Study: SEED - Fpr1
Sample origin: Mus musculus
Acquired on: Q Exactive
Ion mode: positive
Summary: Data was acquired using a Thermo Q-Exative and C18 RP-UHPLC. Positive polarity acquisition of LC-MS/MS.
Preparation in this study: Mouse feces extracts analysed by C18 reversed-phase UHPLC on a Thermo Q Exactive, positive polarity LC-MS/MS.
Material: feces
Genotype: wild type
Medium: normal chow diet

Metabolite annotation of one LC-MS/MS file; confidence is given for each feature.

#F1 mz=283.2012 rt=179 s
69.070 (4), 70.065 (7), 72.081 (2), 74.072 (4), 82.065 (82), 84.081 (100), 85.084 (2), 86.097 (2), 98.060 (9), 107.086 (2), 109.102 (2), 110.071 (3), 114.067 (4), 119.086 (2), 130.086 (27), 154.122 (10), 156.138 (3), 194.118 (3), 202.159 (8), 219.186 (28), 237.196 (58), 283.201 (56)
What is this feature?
Ion formula C15H27N2O3+; adduct and structure open. Likely class: Carboxylic acids and derivatives.
Peaks:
- 70.065: C4H8N+
- 82.065: C5H8N+
- 84.081: C5H10N+ (loss of C10H17NO3)
- 98.060: C5H8NO+ (loss of C10H19NO2)
- 130.086: C6H12NO2+ (loss of C9H15NO)
- 154.122: C9H16NO+ (loss of C6H11NO2)
- 202.159: C14H20N+ (loss of CH7NO3)
- 219.186: C14H23N2+ (loss of CH2O2 + H2O)
- 237.196: C14H25N2O+ (loss of CH2O2)
- 283.201: C15H27N2O3+ precursor

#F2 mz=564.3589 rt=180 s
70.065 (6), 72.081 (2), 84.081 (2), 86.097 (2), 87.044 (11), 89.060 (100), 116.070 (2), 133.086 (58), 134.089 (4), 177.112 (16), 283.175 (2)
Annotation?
Ion formula C24H54NO13+; adduct and structure open. Likely class: Organooxygen compounds.
Peaks:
- 87.044: C4H7O2+
- 89.060: C4H9O2+
- 133.086: C6H13O3+
- 177.112: C8H17O4+

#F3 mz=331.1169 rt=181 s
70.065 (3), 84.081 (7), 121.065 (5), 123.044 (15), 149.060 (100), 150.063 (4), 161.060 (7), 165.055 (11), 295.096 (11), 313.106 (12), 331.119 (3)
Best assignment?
Likely formula C18H18O6 ([M+H]+, ion C18H19O6+). Likely class: Furanoid lignans.
Chance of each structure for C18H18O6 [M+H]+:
- 3,4-bis[(3,4-dihydroxyphenyl)methyl]oxolan-2-one, O=C1OCC(Cc2ccc(O)c(O)c2)C1Cc1ccc(O)c(O)c1 (13%)
- O=C1OCC(Cc2cc(O)cc(O)c2)C1Cc1cc(O)cc(O)c1 (in silico) (6%)
- something else (81%)
Peaks:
- 121.065: C8H9O+
- 123.044: C7H7O2+
- 149.060: C9H9O2+ (loss of C9H10O4)
- 161.060: C10H9O2+ (loss of C8H10O4)
- 165.055: C9H9O3+ (loss of C9H10O3)
- 295.096: C18H15O4+ (loss of 2 H2O)
- 313.106: C18H17O5+ (loss of H2O)
- 331.119: C18H19O6+ precursor

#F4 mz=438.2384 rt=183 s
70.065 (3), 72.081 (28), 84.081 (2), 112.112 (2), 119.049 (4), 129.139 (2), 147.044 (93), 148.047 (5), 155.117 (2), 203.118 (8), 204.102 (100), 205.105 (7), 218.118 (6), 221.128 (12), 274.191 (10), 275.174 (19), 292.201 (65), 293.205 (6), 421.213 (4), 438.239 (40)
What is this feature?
Level 2: Dicoumaroyl Spermidine | C25H31N3O4 | [M+H]+ | O=C(C=Cc1ccc(O)cc1)NCCCNCCCCNC(=O)C=Cc1ccc(O)cc1 Stereochemistry is not determined. Belongs to Benzenoids / Benzene and substituted derivatives.
Peaks:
- 72.081: C4H10N+
- 119.049: C8H7O+ (*C=Cc1ccc(O)cc1)
- 129.139: C7H17N2+
- 147.044: C9H7O2+ coumaroyl acylium
- 203.118: C12H15N2O+
- 204.102: C12H14NO2+ (*CCCNC(=O)C=Cc1ccc(O)cc1)
- 221.128: C12H17N2O2+ (*NCCCNC(=O)C=Cc1ccc(O)cc1)
- 274.191: C16H24N3O+ (loss of C9H8O3)
- 275.174: C16H23N2O2+ (loss of C9H9NO2)
- 292.201: C16H26N3O2+ (loss of C9H6O2)
- 421.213: C25H29N2O4+ (loss of NH3)
- 438.239: C25H32N3O4+ precursor

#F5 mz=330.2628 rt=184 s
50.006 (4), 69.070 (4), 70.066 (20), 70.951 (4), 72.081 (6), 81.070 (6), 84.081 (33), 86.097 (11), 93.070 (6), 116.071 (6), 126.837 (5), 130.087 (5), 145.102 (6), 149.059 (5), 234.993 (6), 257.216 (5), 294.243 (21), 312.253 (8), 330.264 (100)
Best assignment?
Best ion formula, uncertain: C18H36NO4+.
Chance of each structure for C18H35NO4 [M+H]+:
- CC1NC(CCCCCCCCCC(O)CC(=O)O)CCC1O (13%)
- something else (87%)
Peaks:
- 69.070: C5H9+
- 70.066: C4H8N+
- 72.081: C4H10N+
- 81.070: C6H9+
- 84.081: C5H10N+
- 86.097: C5H12N+
- 93.070: C7H9+
- 116.071: C5H10NO2+
- 130.087: C6H12NO2+
- 145.102: C11H13+ (loss of C7H23NO4)
- 149.059: C9H9O2+ (loss of C9H27NO2)
- 294.243: C18H32NO2+ (loss of 2 H2O)
- 312.253: C18H34NO3+ (loss of H2O)
- 330.264: C18H36NO4+ precursor
